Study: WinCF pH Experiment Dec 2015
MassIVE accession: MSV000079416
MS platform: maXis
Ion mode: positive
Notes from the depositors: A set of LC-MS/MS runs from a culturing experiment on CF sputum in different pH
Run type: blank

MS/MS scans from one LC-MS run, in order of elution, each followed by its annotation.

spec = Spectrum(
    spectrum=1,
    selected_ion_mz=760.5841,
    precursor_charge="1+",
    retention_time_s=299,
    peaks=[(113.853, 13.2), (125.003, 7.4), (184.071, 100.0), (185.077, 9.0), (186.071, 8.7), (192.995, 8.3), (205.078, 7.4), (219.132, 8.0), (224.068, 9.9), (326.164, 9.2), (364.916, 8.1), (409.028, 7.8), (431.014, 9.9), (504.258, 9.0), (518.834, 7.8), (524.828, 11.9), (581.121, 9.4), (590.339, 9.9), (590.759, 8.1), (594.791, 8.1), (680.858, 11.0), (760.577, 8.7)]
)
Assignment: Fragments are those of a phosphatidylcholine. Mass fits PC 34:1, C42H82NO8P, as [M+H]+. Sum composition; the individual chains are not resolved.
Assigned peaks: 224.068 C7H15NO5P+ | 760.577 C42H83NO8P+ precursor

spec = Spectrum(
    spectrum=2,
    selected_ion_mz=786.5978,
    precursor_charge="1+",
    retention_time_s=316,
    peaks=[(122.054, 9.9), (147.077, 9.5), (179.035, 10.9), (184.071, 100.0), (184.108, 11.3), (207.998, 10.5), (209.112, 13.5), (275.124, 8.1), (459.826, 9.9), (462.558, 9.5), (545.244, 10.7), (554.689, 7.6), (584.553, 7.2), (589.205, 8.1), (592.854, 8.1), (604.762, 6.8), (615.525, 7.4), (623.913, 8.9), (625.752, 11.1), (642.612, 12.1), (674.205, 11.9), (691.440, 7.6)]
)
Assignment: PC 36:2, C44H84NO8P, [M+H]+; phosphatidylcholine by its class-specific fragments.
Assigned peaks: 184.108 C6H19NO3P+ | 275.124 C9H24O7P+

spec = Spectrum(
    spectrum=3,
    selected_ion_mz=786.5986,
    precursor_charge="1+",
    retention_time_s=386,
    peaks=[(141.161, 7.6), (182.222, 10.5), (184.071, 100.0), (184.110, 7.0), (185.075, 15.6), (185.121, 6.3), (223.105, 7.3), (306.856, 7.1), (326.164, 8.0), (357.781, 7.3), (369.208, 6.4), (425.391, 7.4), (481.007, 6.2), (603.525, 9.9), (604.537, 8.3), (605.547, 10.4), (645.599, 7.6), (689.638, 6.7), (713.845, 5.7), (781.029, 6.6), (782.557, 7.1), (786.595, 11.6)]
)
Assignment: [M+H]+ of PC 36:2, C44H84NO8P (rule-based lipid annotation).
Assigned peaks: 184.110 C13H14N+ | 604.537 C35H75NO4P+ | 605.547 C39H73O4+ | 786.595 C44H85NO8P+ precursor

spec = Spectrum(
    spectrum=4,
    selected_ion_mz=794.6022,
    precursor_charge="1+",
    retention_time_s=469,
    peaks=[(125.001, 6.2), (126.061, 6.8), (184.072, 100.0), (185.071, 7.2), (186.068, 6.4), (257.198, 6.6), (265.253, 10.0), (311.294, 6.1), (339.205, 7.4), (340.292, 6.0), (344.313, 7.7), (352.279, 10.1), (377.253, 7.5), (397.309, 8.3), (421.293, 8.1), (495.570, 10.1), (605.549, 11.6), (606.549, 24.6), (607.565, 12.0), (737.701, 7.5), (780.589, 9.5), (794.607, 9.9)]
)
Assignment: [M+H]+ of PC O-38:5, C46H84NO7P (rule-based lipid annotation).
Assigned peaks: 265.253 C18H33O+ | 311.294 C20H39O2+ | 339.205 C19H32O3P+ | 344.313 C20H42NO3+ | 397.309 C27H41O2+ | 605.549 C39H73O4+ | 607.565 C39H75O4+ | 780.589 C45H83NO7P+ (loss of CH2) | 794.607 C46H85NO7P+ precursor

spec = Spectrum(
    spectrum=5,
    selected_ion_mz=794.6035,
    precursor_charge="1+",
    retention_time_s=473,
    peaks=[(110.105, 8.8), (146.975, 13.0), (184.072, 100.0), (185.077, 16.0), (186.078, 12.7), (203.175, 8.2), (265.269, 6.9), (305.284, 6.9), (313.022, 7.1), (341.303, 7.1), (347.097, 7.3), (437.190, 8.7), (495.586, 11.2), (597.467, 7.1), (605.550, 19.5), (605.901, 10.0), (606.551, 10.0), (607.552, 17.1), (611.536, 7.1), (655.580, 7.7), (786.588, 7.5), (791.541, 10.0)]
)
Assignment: [M+H]+ of PC O-38:5, C46H84NO7P (rule-based lipid annotation).
Assigned peaks: 305.284 C21H37O+ | 341.303 C21H41O3+ | 605.550 C39H73O4+ | 611.536 C41H71O3+

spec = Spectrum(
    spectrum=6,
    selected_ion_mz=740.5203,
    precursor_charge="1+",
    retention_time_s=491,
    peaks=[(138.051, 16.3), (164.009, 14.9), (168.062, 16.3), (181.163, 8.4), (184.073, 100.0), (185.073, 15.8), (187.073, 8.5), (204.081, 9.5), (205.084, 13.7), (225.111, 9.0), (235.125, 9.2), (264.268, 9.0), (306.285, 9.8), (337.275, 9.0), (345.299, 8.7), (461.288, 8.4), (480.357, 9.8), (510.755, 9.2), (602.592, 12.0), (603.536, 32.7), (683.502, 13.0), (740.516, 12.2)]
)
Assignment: Tentative composition C41H75NO8P+. Estimated probability 0.74.
Assigned peaks: 187.073 C5H16O5P+ | 204.081 C15H10N+ | 225.111 C12H17O4+ | 264.268 C18H34N+ | 345.299 C20H41O4+ | 480.357 C28H51NO3P+ | 603.536 C39H71O4+ | 683.502 C39H72O7P+ (loss of C2H3NO) | 740.516 C41H75NO8P+ precursor

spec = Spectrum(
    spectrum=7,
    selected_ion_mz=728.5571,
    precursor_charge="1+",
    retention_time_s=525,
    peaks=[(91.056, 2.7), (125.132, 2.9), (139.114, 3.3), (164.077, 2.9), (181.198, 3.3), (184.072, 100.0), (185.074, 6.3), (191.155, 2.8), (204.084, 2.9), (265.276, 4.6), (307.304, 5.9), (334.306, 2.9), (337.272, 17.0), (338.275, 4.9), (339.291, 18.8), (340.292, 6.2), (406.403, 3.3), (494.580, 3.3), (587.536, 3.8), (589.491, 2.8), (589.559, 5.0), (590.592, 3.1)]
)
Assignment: Composition C41H79NO7P+; not identified further. Likely class: Glycerophospholipids. Estimated probability 0.94.
Assigned peaks: 337.272 C21H37O3+ | 339.291 C24H37N+•

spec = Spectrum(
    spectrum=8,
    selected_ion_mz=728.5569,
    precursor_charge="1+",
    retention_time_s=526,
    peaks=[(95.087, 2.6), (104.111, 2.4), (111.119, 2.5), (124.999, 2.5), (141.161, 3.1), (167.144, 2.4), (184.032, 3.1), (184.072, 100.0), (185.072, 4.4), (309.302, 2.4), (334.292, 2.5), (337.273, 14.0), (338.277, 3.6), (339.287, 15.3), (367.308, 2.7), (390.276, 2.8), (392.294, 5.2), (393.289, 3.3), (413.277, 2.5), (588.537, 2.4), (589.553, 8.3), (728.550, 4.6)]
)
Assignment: Composition C41H79NO7P+; not identified further. Estimated probability 0.94.
Assigned peaks: 337.273 C21H37O3+ | 339.287 C21H39O3+ | 589.553 C39H73O3+ | 728.550 C41H79NO7P+ precursor
